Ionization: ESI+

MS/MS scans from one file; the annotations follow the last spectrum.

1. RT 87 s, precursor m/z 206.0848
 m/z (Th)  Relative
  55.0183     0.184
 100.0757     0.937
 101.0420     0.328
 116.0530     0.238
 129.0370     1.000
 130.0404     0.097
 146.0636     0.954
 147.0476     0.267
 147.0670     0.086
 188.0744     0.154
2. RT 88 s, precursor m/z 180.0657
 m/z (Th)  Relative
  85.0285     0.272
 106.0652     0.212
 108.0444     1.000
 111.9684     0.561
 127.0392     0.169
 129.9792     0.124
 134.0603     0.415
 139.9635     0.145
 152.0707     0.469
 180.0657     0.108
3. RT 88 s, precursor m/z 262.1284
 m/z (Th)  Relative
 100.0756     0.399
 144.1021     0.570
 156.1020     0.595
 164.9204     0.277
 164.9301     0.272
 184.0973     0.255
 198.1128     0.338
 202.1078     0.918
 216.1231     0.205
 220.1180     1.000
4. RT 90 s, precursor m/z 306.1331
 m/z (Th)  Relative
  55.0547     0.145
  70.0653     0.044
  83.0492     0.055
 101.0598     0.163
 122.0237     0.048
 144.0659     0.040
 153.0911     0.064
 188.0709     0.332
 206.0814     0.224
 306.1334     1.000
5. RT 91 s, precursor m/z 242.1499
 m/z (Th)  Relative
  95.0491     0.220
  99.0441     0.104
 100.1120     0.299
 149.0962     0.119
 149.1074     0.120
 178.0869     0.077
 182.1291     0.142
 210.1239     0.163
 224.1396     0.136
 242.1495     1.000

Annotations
1 (206.0848): Ion C8H16NO3S+, likely [M+H]+ of C8H15NO3S; structure open. Likely class: Carboxylic acids and derivatives. Confidence 0.91.
Structure candidates for C8H15NO3S [M+H]+, most likely first: 3-[(2R)-2-acetamidopropyl]sulfanylpropanoic acid, CC(=O)NC(C)CSCCC(=O)O (0.12); 3-(3-acetamidopropylsulfanyl)propanoic acid, CC(=O)NCCCSCCC(=O)O (0.08); not listed (0.80)
Peak assignments: 55.0183: C3H3O+ (loss of C5H13NO2S); 100.0757: C5H10NO+ (loss of C3H6O2S); 101.0420: C5H9S+ (loss of C3H7NO3); 116.0530: C5H10NS+ (loss of C3H6O3); 129.0370: C6H9OS+ (loss of C2H7NO2); 146.0636: C6H12NOS+ (loss of C2H4O2); 147.0476: C6H11O2S+ (loss of C2H5NO); 188.0744: C8H14NO2S+ (loss of H2O)
2 (180.0657): Ion formula C9H10NO3+; adduct and structure open. Confidence 0.98.
Structure candidates, most likely first: 2-[2-formyl-5-(hydroxymethyl)pyrrol-1-yl]propanoic acid, CC(C(=O)O)n1c(C=O)ccc1CO as [M+H-H2O]+ (in silico) (0.09); CC1C(=O)OCc2ccc(C=O)n21 as [M+H]+ (0.08); not listed (0.83)
Peak assignments: 85.0285: C4H5O2+ (loss of C5H5NO); 106.0652: C7H8N+ (loss of C2H2O3); 108.0444: C6H6NO+ (loss of C3H4O2); 127.0392: C6H7O3+ (loss of C3H3N); 134.0603: C8H8NO+ (loss of CH2O2); 152.0707: C8H10NO2+ (loss of CO); 180.0657: precursor
3 (262.1284): Ion C11H20NO6+, likely [M+H]+ of C11H19NO6; structure open.
Peak assignments: 100.0756: C5H10NO+ (loss of C6H10O5); 144.1021: C7H14NO2+ (loss of C4H6O4); 156.1020: C8H14NO2+ (loss of C3H6O4); 184.0973: C9H14NO3+ (loss of C2H6O3); 198.1128: C10H16NO3+ (loss of CH2O2 + H2O); 202.1078: C9H16NO4+ (loss of C2H4O2); 216.1231: C10H18NO4+ (loss of CH2O2); 220.1180: C9H18NO5+ (loss of C2H2O)
4 (306.1331): Ion formula probably C16H20NO5+. Confidence 0.74.
Peak assignments: 55.0547: C4H7+; 70.0653: C4H8N+; 83.0492: C5H7O+; 101.0598: C5H9O2+; 122.0237: C6H4NO2+ (loss of C10H16O3); 144.0659: C6H10NO3+ (loss of C10H10O2); 153.0911: C9H13O2+ (loss of C7H7NO3); 188.0709: C11H10NO2+ (loss of C5H10O3); 206.0814: C11H12NO3+ (loss of C5H8O2); 306.1334: precursor
5 (242.1499): Ion C11H20N3O3+, likely [M+H]+ of C11H19N3O3; structure open. Confidence 0.86.
Peak assignments: 95.0491: C6H7O+ (loss of C5H13N3O2); 99.0441: C5H7O2+ (loss of C6H13N3O); 100.1120: C6H14N+ (loss of C5H6N2O3); 149.0962: C10H13O+ (loss of CH7N3O2); 149.1074: C9H13N2+ (loss of C2H7NO3); 178.0869: C10H12NO2+ (loss of CH8N2O); 182.1291: C9H16N3O+ (loss of C2H4O2); 210.1239: C10H16N3O2+ (loss of CH4O); 224.1396: C11H18N3O2+ (loss of H2O); 242.1495: precursor
